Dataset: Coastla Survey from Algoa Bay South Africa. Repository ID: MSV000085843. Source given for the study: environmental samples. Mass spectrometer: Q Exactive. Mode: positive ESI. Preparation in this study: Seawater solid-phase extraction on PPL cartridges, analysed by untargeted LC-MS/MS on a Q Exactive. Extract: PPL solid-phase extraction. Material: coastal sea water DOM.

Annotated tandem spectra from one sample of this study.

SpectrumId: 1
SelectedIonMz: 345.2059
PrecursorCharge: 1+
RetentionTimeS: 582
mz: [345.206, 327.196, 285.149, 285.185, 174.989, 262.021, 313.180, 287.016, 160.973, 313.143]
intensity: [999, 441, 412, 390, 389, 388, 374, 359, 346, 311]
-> Composition C21H29O4+; not identified further. Confidence 0.99.
Peak assignments: 345.206 precursor; 327.196 C21H27O3+ loss of H2O; 313.180 C20H25O3+ loss of CH4O; 285.185 C19H25O2+ loss of C2H4O2; 285.149 C18H21O3+ loss of C3H8O

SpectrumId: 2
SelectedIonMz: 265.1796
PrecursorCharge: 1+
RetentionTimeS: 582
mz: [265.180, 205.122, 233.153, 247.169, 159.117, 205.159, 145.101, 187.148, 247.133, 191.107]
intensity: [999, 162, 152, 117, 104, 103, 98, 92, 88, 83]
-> Composition C16H25O3+; not identified further. Confidence 1.00.
Peak assignments: 265.180 precursor; 247.169 C16H23O2+ loss of H2O; 233.153 C15H21O2+ loss of CH4O; 205.159 C14H21O+ loss of C2H4O2; 205.122 C13H17O2+ loss of C3H8O; 191.107 C12H15O2+ loss of C4H10O; 187.148 C14H19+ loss of C2H6O3

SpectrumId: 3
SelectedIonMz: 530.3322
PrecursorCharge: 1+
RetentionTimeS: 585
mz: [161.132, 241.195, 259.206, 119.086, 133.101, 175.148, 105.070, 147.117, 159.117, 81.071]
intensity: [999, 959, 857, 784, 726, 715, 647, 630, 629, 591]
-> Likely formula C27H44O9 ([M+NH4]+, ion C27H48NO9+). Confidence 0.97.
Peak assignments: 259.206 C18H27O+; 241.195 C18H25+; 175.148 C13H19+; 161.132 C12H17+; 147.117 C11H15+; 119.086 C9H11+; 105.070 C8H9+; 81.071 C6H9+

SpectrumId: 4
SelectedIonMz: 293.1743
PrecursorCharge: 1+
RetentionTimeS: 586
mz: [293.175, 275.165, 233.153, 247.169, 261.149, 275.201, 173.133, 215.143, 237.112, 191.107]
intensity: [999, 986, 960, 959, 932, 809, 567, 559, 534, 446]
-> Composition C17H25O4+; not identified further. Confidence 1.00.
Peak assignments: 293.175 precursor; 275.165 C17H23O3+ loss of H2O; 261.149 C16H21O3+ loss of CH4O; 247.169 C16H23O2+ loss of CH2O2; 237.112 C13H17O4+ loss of C4H8; 233.153 C15H21O2+ loss of C2H4O2; 215.143 C15H19O+ loss of C2H6O3; 191.107 C12H15O2+ loss of C5H10O2; 173.133 C13H17+ loss of C4H8O4

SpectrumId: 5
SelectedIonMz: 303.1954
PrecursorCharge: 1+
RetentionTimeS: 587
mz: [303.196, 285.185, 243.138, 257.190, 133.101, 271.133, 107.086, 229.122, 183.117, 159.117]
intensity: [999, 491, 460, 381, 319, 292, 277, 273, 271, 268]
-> Composition C19H27O3+; not identified further. Confidence 0.99.
Peak assignments: 303.196 precursor; 285.185 C19H25O2+ loss of H2O; 257.190 C18H25O+ loss of CH2O2; 243.138 C16H19O2+ loss of C3H8O; 229.122 C15H17O2+ loss of C4H10O; 183.117 C14H15+ loss of C5H12O3; 107.086 C8H11+ loss of C11H16O3
